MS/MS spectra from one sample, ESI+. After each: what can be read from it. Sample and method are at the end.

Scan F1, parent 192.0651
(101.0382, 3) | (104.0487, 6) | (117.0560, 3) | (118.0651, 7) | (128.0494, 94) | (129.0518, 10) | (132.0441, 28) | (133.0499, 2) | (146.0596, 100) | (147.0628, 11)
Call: Neutral formula C10H9NO3 ([M+H]+); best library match (2-oxo-2,3-dihydro-1H-indol-3-yl)acetic acid, SMILES O=C(O)CC1C(O)=Nc2ccccc21. Belongs to Organoheterocyclic compounds > Indoles and derivatives. Observed at 3.1 min.
Assigned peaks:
- m/z 101.0382 C8H5+ loss of C2H5NO3
- m/z 104.0487 C7H6N+ loss of C3H4O3
- m/z 118.0651 C8H8N+ loss of C2H2O3
- m/z 128.0494 C9H6N+ loss of CH2O2 + H2O
- m/z 132.0441 C8H6NO+ from *C1C(O)=Nc2ccccc21
- m/z 146.0596 C9H8NO+ loss of CH2O2

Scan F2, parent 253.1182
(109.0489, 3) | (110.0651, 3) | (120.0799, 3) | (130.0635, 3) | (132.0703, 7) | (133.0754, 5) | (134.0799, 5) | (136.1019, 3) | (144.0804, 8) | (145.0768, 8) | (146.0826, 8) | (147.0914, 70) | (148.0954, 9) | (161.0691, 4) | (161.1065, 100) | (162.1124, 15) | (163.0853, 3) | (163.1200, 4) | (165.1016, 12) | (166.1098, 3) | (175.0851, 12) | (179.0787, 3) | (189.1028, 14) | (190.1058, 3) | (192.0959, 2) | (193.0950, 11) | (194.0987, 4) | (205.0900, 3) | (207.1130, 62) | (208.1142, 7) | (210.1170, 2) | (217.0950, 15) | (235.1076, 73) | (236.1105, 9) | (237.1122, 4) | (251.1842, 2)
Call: Ion C12H17N2O4+, likely [M+H]+ of C12H16N2O4; structure open. Likely class: Diazines. (p = 0.99). Observed at 3.7 min.
Possible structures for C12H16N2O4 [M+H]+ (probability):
- 3-ethyl-2,5-pyrazinedipropanoic acid, CCc1nc(CCC(=O)O)cnc1CCC(=O)O, p=0.43
- Cc1nc(CCC(=O)O)c(C)nc1CCC(=O)O, p=0.11
- O=C(O)CCCc1cnc(CCCC(=O)O)cn1 (in silico), p=0.03
- something else, p=0.43
Assigned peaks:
- m/z 133.0754 C8H9N2+
- m/z 134.0799 C5H12NO3+
- m/z 144.0804 C10H10N+
- m/z 145.0768 C9H9N2+
- m/z 147.0914 C9H11N2+
- m/z 161.1065 C10H13N2+ loss of C2H4O4
- m/z 165.1016 C9H13N2O+ loss of C3H4O3
- m/z 175.0851 C10H11N2O+ loss of C2H6O3
- m/z 189.1028 C11H13N2O+ loss of CH2O2 + H2O
- m/z 207.1130 C11H15N2O2+ loss of CH2O2
- m/z 235.1076 C12H15N2O3+ loss of H2O

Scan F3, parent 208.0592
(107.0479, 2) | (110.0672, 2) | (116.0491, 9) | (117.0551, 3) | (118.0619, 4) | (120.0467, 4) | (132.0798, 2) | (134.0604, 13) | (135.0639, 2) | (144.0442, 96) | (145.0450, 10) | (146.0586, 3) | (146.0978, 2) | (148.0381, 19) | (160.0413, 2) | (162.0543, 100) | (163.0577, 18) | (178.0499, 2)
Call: Ion C10H10NO4+, likely [M+H]+ of C10H9NO4; structure open. Likely class: Indoles and derivatives. (p = 0.97). Observed at 0.9 min.
Possible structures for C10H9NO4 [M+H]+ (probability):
- 2-(7-hydroxy-2-oxo-1,3-dihydroindol-3-yl)acetic acid, O=C(O)CC1C(=O)Nc2c(O)cccc21, p=0.14
- 2-(6-hydroxy-2-oxo-1,3-dihydroindol-3-yl)acetic acid, O=C(O)CC1C(=O)Nc2cc(O)ccc21, p=0.05
- 2-(5-hydroxy-2-oxo-1,3-dihydroindol-3-yl)acetic acid, O=C(O)CC1C(=O)Nc2ccc(O)cc21 (in silico), p=0.03
- something else, p=0.78
Assigned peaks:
- m/z 116.0491 C8H6N+ loss of C2H4O4
- m/z 134.0604 C8H8NO+ loss of C2H2O3
- m/z 144.0442 C9H6NO+ loss of CH2O2 + H2O
- m/z 148.0381 C8H6NO2+ loss of C2H4O2
- m/z 162.0543 C9H8NO2+ loss of CH2O2

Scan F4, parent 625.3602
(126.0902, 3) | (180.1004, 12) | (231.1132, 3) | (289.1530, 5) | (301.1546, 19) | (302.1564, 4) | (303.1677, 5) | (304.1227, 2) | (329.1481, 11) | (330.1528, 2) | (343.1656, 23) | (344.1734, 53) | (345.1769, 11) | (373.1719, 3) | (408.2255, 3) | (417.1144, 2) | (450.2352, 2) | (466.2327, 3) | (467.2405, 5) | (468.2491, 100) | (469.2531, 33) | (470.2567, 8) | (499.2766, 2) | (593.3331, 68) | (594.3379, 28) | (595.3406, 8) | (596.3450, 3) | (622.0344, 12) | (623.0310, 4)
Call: Ion C34H49N4O7+, likely [M+H]+ of C34H48N4O7; structure open. Likely class: Tetrapyrroles and derivatives. (p = 0.93). Observed at 5.4 min.
Assigned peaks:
- m/z 289.1530 C16H21N2O3+
- m/z 301.1546 C17H21N2O3+
- m/z 329.1481 C18H21N2O4+
- m/z 343.1656 C19H23N2O4+
- m/z 344.1734 C22H22N3O+
- m/z 467.2405 C28H35O6+
- m/z 593.3331 C33H45N4O6+ loss of CH4O

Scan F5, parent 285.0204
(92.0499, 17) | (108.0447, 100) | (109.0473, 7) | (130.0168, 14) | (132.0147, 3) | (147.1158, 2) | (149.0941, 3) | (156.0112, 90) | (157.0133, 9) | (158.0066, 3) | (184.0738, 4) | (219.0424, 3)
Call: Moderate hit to Sulfachloropyridazine, Nc1ccc(S(=O)(=O)Nc2ccc(Cl)nn2)cc1; C10H9ClN4O2S as [M+H]+. The formula is firmer than the structure. The spectrum does not separate it from Sulfaclozine (Nc1ccc(S(=O)(=O)Nc2cncc(Cl)n2)cc1). Class: Benzenoids > Benzene and substituted derivatives. Observed at 3.6 min.
Assigned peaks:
- m/z 92.0499 C6H6N+
- m/z 108.0447 C6H6NO+
- m/z 130.0168 C4H5ClN3+
- m/z 156.0112 C6H6NO2S+

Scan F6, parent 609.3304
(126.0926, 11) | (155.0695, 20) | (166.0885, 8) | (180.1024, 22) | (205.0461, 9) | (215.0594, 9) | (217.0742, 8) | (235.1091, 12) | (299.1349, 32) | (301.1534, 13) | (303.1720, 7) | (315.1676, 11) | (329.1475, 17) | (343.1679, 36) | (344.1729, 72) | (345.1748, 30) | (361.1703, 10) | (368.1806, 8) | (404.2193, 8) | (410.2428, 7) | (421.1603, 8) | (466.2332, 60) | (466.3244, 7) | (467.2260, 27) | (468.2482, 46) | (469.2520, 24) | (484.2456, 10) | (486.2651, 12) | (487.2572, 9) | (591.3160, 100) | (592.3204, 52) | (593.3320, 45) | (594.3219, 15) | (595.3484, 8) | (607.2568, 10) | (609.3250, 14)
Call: Ion C33H45N4O7+, likely [M+H]+ of C33H44N4O7; structure open. Likely class: Tetrapyrroles and derivatives. (p = 0.92). Observed at 5.2 min.
Possible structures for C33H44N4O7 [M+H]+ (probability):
- C=CC1=C(C)C(Cc2[nH]c(Cc3[nH]c(CC4NC(=O)C(C)C4CCO)c(C)c3CCC(=O)O)c(CCC(=O)O)c2C)NC1=O, p=0.07
- CCC1=C(C)C(O)(Cc2[nH]c(Cc3[nH]c(CC4NC(=O)C(C)=C4CC)c(C)c3CCC(=O)O)c(CCC(=O)O)c2C)NC1=O, p=0.04
- something else, p=0.89
Assigned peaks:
- m/z 155.0695 C8H11O3+
- m/z 180.1024 C10H14NO2+
- m/z 205.0461 C6H9N2O6+
- m/z 217.0742 C15H9N2+
- m/z 235.1091 C12H15N2O3+
- m/z 299.1349 C12H19N4O5+
- m/z 301.1534 C17H21N2O3+
- m/z 343.1679 C24H23O2+
- m/z 361.1703 C14H25N4O7+
- m/z 368.1806 C17H26N3O6+
- m/z 410.2428 C24H32N3O3+
- m/z 466.2332 C26H32N3O5+
- m/z 466.3244 C32H40N3+
- m/z 467.2260 C25H31N4O5+
- m/z 468.2482 C26H34N3O5+
- m/z 486.2651 C31H36NO4+
- m/z 591.3160 C33H43N4O6+ loss of H2O
- m/z 592.3204 C33H44N4O6+•
- m/z 609.3250 C33H45N4O7+ precursor

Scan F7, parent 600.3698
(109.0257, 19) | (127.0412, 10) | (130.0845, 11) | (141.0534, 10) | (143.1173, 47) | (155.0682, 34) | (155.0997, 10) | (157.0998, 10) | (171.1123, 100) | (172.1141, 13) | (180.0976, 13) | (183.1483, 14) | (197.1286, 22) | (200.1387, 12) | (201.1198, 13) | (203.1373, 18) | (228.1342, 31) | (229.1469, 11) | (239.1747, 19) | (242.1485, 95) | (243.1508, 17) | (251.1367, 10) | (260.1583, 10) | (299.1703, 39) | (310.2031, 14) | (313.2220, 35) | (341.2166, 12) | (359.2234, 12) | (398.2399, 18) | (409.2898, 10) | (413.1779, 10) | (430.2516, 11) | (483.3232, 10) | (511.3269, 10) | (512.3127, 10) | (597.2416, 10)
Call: Ion C27H50N7O8+, likely [M+H]+ of C27H49N7O8; structure open. (p = 0.94). Observed at 4.1 min.
Assigned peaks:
- m/z 127.0412 C9H5N+•
- m/z 143.1173 C7H15N2O+
- m/z 157.0998 C12H13+
- m/z 171.1123 C8H15N2O2+
- m/z 183.1483 C10H19N2O+
- m/z 197.1286 C10H17N2O2+
- m/z 200.1387 C9H18N3O2+
- m/z 228.1342 C10H18N3O3+
- m/z 229.1469 C15H19NO+•
- m/z 239.1747 C13H23N2O2+
- m/z 242.1485 C11H20N3O3+
- m/z 313.2220 C15H29N4O3+
- m/z 398.2399 C18H32N5O5+
- m/z 413.1779 C16H25N6O7+
- m/z 430.2516 C20H36N3O7+

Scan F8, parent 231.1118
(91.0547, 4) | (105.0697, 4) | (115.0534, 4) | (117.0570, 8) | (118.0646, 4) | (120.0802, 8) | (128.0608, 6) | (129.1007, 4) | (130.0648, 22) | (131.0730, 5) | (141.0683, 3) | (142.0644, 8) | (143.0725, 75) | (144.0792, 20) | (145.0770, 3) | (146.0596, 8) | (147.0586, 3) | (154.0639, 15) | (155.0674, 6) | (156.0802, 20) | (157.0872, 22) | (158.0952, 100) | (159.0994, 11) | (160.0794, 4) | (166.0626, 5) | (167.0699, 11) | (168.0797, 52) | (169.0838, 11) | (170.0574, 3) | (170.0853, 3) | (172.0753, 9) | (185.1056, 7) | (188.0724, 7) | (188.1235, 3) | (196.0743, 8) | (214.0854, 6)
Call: [M+H]+ of C13H14N2O2. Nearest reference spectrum Tetrahydroharman-3-carboxylic acid, CC1NC(C(=O)O)Cc2c1[nH]c1ccccc21; the fit is partial, so an isomer is as likely. (Alkaloids and derivatives / Harmala alkaloids). Observed at 2.7 min.
Assigned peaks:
- m/z 91.0547 C7H7+
- m/z 115.0534 C9H7+
- m/z 118.0646 C8H8N+
- m/z 130.0648 C9H8N+
- m/z 142.0644 C10H8N+ loss of C3H7NO2
- m/z 143.0725 C10H9N+•
- m/z 146.0596 C9H8NO+ loss of C4H7NO
- m/z 154.0639 C11H8N+ loss of C2H7NO2
- m/z 156.0802 C11H10N+ loss of C2H5NO2
- m/z 157.0872 C11H11N+•
- m/z 158.0952 C11H12N+ loss of C2H3NO2
- m/z 168.0797 C12H10N+ loss of CH5NO2

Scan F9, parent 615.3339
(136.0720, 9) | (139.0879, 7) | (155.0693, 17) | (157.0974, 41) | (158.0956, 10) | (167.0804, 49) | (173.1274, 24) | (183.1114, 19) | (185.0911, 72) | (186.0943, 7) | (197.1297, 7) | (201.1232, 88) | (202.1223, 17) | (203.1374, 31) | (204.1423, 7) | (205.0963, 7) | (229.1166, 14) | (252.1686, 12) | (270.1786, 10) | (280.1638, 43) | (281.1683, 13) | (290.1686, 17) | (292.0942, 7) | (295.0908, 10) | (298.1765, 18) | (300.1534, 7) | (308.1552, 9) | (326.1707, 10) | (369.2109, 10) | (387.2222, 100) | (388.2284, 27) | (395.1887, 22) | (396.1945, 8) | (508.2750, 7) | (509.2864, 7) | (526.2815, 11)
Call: Ion C27H47N6O10+, likely [M+H]+ of C27H46N6O10; structure open. Likely class: Polypeptides. (p = 0.97). Observed at 4.0 min.
Assigned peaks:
- m/z 136.0720 C3H10N3O3+
- m/z 155.0693 C8H11O3+
- m/z 157.0974 C7H13N2O2+
- m/z 158.0956 C11H12N+
- m/z 167.0804 C8H11N2O2+
- m/z 173.1274 C8H17N2O2+
- m/z 185.0911 C8H13N2O3+
- m/z 201.1232 C9H17N2O3+
- m/z 202.1223 C13H16NO+
- m/z 205.0963 C11H13N2O2+
- m/z 270.1786 C8H24N5O5+
- m/z 298.1765 C14H24N3O4+
- m/z 308.1552 C10H22N5O6+
- m/z 326.1707 C15H24N3O5+
- m/z 508.2750 C24H38N5O7+

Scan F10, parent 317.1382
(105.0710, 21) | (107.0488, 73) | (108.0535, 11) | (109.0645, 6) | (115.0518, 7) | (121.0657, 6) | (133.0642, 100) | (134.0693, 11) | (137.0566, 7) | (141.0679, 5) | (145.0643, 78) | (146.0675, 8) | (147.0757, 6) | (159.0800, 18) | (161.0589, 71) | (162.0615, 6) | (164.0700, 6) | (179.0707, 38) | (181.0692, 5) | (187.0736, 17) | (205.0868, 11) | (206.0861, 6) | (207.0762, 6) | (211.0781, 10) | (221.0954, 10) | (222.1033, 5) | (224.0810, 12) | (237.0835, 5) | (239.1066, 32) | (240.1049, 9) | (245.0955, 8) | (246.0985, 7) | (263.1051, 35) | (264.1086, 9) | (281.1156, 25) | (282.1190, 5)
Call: Ion C18H21O5+, likely [M+H]+ of C18H20O5; structure open. (p = 0.93). Observed at 4.5 min.
Assigned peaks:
- m/z 107.0488 C7H7O+
- m/z 109.0645 C7H9O+
- m/z 121.0657 C8H9O+
- m/z 133.0642 C9H9O+
- m/z 145.0643 C10H9O+
- m/z 159.0800 C11H11O+
- m/z 161.0589 C10H9O2+
- m/z 179.0707 C10H11O3+
- m/z 205.0868 C12H13O3+
- m/z 221.0954 C16H13O+ loss of C2H8O4
- m/z 239.1066 C16H15O2+ loss of C2H6O3
- m/z 245.0955 C18H13O+ loss of H8O4
- m/z 263.1051 C18H15O2+ loss of 3 H2O
- m/z 281.1156 C18H17O3+ loss of 2 H2O

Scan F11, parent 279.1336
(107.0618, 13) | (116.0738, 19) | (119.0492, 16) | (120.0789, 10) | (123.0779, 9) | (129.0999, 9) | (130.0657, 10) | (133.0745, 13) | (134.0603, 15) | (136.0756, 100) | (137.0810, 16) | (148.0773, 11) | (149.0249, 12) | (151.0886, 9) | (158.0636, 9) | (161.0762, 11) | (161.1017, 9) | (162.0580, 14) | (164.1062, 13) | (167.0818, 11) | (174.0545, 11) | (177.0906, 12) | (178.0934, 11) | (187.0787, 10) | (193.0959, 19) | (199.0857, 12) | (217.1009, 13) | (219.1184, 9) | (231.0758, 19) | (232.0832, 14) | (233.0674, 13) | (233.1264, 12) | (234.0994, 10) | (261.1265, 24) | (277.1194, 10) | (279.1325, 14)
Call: Tentative composition C14H19N2O4+. Likely class: Carboxylic acids and derivatives. (p = 0.55). Observed at 0.7 min.
Assigned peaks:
- m/z 119.0492 C8H7O+
- m/z 130.0657 C9H8N+
- m/z 134.0603 C8H8NO+
- m/z 136.0756 C8H10NO+
- m/z 164.1062 C10H14NO+
- m/z 167.0818 C8H11N2O2+
- m/z 174.0545 C10H8NO2+
- m/z 177.0906 C11H13O2+
- m/z 193.0959 C10H13N2O2+ loss of C4H6O2
- m/z 199.0857 C12H11N2O+ loss of C2H8O3
- m/z 231.0758 C12H11N2O3+ loss of C2H8O
- m/z 232.0832 C12H12N2O3+•
- m/z 233.0674 C12H11NO4+•
- m/z 233.1264 C13H17N2O2+ loss of CH2O2
- m/z 279.1325 C14H19N2O4+ precursor

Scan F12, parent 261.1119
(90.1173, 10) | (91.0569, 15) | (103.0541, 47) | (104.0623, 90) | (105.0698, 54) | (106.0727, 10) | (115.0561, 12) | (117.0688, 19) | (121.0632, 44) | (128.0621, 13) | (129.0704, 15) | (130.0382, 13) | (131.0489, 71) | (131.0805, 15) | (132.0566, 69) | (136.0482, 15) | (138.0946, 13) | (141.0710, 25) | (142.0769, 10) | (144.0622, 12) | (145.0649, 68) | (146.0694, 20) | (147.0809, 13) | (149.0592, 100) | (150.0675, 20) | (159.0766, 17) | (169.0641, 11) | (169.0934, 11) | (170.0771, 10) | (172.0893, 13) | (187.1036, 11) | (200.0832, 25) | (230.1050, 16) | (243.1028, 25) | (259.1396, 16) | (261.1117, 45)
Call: Composition C15H17O4+; not identified further. (p = 1.00). Observed at 5.3 min.
Assigned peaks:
- m/z 103.0541 C8H7+
- m/z 104.0623 C8H8+•
- m/z 105.0698 C8H9+
- m/z 117.0688 C9H9+
- m/z 128.0621 C10H8+•
- m/z 129.0704 C10H9+
- m/z 131.0489 C9H7O+
- m/z 132.0566 C9H8O+•
- m/z 145.0649 C10H9O+
- m/z 147.0809 C10H11O+
- m/z 149.0592 C9H9O2+
- m/z 150.0675 C9H10O2+•
- m/z 169.0641 C12H9O+ loss of C3H8O3
- m/z 200.0832 C13H12O2+•
- m/z 243.1028 C15H15O3+ loss of H2O
- m/z 261.1117 C15H17O4+ precursor

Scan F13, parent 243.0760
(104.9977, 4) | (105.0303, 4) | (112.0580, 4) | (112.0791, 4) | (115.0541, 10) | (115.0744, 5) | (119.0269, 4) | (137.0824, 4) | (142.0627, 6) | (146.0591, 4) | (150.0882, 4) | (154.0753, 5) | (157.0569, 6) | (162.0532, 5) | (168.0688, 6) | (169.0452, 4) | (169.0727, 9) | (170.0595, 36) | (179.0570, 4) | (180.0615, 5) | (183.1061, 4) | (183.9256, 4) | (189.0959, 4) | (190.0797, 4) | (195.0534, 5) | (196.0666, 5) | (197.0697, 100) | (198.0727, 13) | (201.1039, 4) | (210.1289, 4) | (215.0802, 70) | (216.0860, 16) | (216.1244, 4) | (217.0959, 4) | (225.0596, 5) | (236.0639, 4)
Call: Ion C13H11N2O3+, likely [M+H]+ of C13H10N2O3; structure open. (p = 0.96). Observed at 2.6 min.
Possible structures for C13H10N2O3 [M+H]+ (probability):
- Cc1nc(C(=O)O)cc2c1[nH]c1ccc(O)cc12 (in silico), p=0.08
- 5-(6-hydroxy-1H-indol-3-yl)-1H-pyrrole-2-carboxylic acid, O=C(O)c1ccc(-c2c[nH]c3cc(O)ccc23)[nH]1, p=0.04
- Cc1nc(C(=O)O)cc2c1[nH]c1cc(O)ccc12 (in silico), p=0.03
- 5-(4-hydroxy-1H-indol-3-yl)-1H-pyrrole-2-carboxylic acid, O=C(O)c1ccc(-c2c[nH]c3cccc(O)c23)[nH]1, p=0.03
- something else, p=0.82
Assigned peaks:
- m/z 115.0541 C9H7+
- m/z 170.0595 C11H8NO+ loss of C2H3NO2
- m/z 197.0697 C12H9N2O+ loss of CH2O2
- m/z 215.0802 C12H11N2O2+ loss of CO

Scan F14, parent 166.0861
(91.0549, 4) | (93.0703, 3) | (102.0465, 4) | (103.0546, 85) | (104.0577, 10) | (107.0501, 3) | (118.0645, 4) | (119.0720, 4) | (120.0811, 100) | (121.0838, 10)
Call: Level 2: Phenylalanine | C9H11NO2 | [M+H]+ | c1(CC(N)C(=O)O)ccccc1. Belongs to Carboxylic acids and derivatives. Observed at 0.6 min.
Assigned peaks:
- m/z 91.0549 C7H7+ benzyl/tropylium
- m/z 93.0703 C7H9+ from *Cc1ccccc1
- m/z 103.0546 C8H7+ loss of CH5NO2
- m/z 107.0501 C7H7O+ loss of C2H5NO
- m/z 118.0645 C8H8N+ loss of CH4O2
- m/z 120.0811 C8H10N+ phenylalanine immonium

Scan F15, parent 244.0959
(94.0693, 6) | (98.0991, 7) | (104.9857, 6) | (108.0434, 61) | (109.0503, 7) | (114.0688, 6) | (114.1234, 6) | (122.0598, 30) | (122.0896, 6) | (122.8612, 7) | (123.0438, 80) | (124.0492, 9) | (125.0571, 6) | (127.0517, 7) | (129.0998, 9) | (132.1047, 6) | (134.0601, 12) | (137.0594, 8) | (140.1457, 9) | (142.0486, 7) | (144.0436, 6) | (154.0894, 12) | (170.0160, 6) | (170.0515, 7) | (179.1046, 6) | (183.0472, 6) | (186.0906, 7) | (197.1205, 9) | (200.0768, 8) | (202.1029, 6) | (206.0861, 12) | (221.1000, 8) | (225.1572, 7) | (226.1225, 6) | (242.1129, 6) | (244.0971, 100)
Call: Composition C14H14NO3+; not identified further. (p = 0.93). Observed at 0.8 min.
Assigned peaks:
- m/z 108.0434 C6H6NO+
- m/z 122.0598 C7H8NO+
- m/z 123.0438 C7H7O2+
- m/z 134.0601 C8H8NO+
- m/z 137.0594 C8H9O2+
- m/z 142.0486 C6H8NO3+
- m/z 144.0436 C9H6NO+
- m/z 186.0906 C12H12NO+ loss of C2H2O2
- m/z 244.0971 C14H14NO3+ precursor

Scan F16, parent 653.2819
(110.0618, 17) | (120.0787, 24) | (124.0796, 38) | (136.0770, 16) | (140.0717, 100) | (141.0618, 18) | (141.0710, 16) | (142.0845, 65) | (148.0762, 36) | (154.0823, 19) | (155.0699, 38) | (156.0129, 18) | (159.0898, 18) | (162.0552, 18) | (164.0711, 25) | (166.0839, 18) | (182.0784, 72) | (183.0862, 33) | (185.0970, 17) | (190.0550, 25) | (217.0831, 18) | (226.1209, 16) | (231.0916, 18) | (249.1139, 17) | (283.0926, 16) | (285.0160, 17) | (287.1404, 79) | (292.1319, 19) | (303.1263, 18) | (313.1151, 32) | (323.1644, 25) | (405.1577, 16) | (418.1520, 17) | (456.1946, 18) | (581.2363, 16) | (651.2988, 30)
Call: Formula C36H39F3N2O6 ([M+H]+), rings plus double bonds: 17. No structure assigned. Observed at 3.7 min.
Assigned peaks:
- m/z 110.0618 C3H9FNO2+
- m/z 136.0770 C5H11FNO2+
- m/z 140.0717 C4H11FNO3+
- m/z 142.0845 C5H11F3N+
- m/z 155.0699 C8H11O3+
- m/z 166.0839 C7H11F3N+
- m/z 183.0862 C6H15O6+
- m/z 249.1139 C11H18FO5+

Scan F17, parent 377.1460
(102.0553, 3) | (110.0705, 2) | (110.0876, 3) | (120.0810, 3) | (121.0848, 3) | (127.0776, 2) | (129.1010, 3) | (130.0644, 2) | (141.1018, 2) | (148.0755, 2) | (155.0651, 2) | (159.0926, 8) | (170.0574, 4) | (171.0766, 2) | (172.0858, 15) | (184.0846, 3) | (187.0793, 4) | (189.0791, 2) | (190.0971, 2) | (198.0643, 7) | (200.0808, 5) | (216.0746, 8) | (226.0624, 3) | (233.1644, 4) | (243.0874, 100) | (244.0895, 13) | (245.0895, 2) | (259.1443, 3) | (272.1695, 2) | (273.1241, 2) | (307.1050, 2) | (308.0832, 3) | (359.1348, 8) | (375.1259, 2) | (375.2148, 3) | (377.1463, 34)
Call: C17H20N4O6, seen as [M+H]+; assigned to Riboflavin, Cc1cc2nc3c(=O)[nH]c(=O)nc-3n(CC(O)C(O)C(O)CO)c2cc1C. Likely class: Pteridines and derivatives. (p = 0.90). Observed at 3.2 min.
Possible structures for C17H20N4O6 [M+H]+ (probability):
- Riboflavin, Cc1cc2nc3c(=O)[nH]c(=O)nc-3n(CC(O)C(O)C(O)CO)c2cc1C, p=0.90
- something else, p=0.10
Assigned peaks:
- m/z 159.0926 C10H11N2+
- m/z 172.0858 C10H10N3+
- m/z 200.0808 C11H10N3O+
- m/z 233.1644 C14H21N2O+
- m/z 359.1348 C17H19N4O5+ loss of H2O
- m/z 377.1463 C17H21N4O6+ precursor

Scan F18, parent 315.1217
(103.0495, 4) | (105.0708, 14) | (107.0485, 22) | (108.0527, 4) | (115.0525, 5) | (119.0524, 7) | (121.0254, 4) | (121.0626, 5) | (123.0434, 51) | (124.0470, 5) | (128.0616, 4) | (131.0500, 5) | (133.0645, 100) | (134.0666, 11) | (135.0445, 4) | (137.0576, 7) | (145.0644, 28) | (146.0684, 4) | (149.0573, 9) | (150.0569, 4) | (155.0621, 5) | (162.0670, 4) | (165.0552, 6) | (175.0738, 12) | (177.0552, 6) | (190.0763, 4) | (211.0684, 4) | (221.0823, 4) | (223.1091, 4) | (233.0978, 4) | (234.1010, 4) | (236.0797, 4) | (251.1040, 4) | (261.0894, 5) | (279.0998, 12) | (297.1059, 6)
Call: Ion C18H19O5+, likely [M+H]+ of C18H18O5; structure open. Likely class: Furanoid lignans. (p = 0.91). Observed at 5.0 min.
Possible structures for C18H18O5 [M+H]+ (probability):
- 5-Hydroxyenterolactone, O=C1OCC(Cc2cccc(O)c2)C1Cc1cc(O)cc(O)c1, p=0.21
- 4'-Hydroxyenterolactone, O=C1OCC(Cc2ccc(O)c(O)c2)C1Cc1cccc(O)c1, p=0.10
- 4-Hydroxyenterolactone, O=C1OCC(Cc2cccc(O)c2)C1Cc1ccc(O)c(O)c1, p=0.08
- 2-Hydroxyenterolactone, O=C1OCC(Cc2cccc(O)c2)C1Cc1cccc(O)c1O, p=0.04
- 6-Hydroxyenterolactone, O=C1OCC(Cc2cccc(O)c2)C1Cc1cc(O)ccc1O, p=0.04
- something else, p=0.53
Assigned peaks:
- m/z 105.0708 C8H9+
- m/z 107.0485 C7H7O+
- m/z 123.0434 C7H7O2+
- m/z 131.0500 C9H7O+
- m/z 133.0645 C9H9O+
- m/z 145.0644 C10H9O+
- m/z 165.0552 C9H9O3+
- m/z 175.0738 C11H11O2+
- m/z 177.0552 C10H9O3+
- m/z 261.0894 C18H13O2+ loss of 3 H2O
- m/z 279.0998 C18H15O3+ loss of 2 H2O

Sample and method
Organisms in the study include: Homo sapiens, Rattus norvegicus
Instrument: maXis
Preparation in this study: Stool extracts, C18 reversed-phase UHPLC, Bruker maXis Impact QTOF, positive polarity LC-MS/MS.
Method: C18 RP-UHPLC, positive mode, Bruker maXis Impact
Material: stool
Data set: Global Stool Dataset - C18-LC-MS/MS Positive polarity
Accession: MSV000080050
